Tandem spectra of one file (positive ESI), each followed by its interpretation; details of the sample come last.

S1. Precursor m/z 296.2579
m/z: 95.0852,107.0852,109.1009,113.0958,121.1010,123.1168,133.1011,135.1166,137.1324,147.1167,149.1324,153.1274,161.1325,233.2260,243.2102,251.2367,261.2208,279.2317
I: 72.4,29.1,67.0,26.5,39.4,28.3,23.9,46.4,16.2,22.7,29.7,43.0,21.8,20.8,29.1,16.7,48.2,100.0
assignment: C7H11+,C8H11+,C8H13+,C7H13O+,C9H13+,C9H15+,C10H13+,C10H15+,C10H17+,C11H15+,C11H17+,C10H17O+,C12H17+,C17H29+ loss of CH5NO2,C18H27+ loss of 2 H2O + NH3,C17H31O+ loss of CH3NO,C18H29O+ loss of H2O + NH3,C18H31O2+ loss of NH3
Result: Composition C18H34NO2+; not identified further. Estimated probability 0.99. RT = 5.9 min

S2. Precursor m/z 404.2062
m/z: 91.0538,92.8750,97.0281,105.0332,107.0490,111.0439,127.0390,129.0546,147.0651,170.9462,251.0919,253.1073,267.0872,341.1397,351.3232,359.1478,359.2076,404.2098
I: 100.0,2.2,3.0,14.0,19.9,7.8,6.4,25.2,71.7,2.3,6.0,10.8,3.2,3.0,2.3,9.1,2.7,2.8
assignment: C7H7+,-,-,C7H5O+,C7H7O+,C6H7O2+,C6H7O3+,C6H9O3+,C6H11O4+,-,C13H15O5+,C13H17O5+,-,-,-,C20H23O6+ loss of C2H7N,-,precursor
Result: Composition C22H30NO6+; not identified further. Estimated probability 0.94. RT = 5.9 min

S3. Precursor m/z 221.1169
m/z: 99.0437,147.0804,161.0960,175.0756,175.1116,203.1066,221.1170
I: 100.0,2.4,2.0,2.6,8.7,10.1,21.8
assignment: C5H7O2+,-,-,-,C12H15O+ loss of CH2O2,C13H15O2+ loss of H2O,precursor
Result: Composition C13H17O3+; not identified further. Estimated probability 1.00. RT = 6.0 min

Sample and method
Organism or sample type: Homo sapiens
Acquired on: LTQ Orbitrap Velos
Study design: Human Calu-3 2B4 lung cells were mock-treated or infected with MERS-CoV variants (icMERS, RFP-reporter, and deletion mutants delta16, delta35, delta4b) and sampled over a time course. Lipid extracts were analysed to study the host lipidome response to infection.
Sample: treatment: MERS-CoV delta4b mutant infection; time: 7 hours; material: Calu-3 2B4 cells; method: lipidomics, positive mode
Data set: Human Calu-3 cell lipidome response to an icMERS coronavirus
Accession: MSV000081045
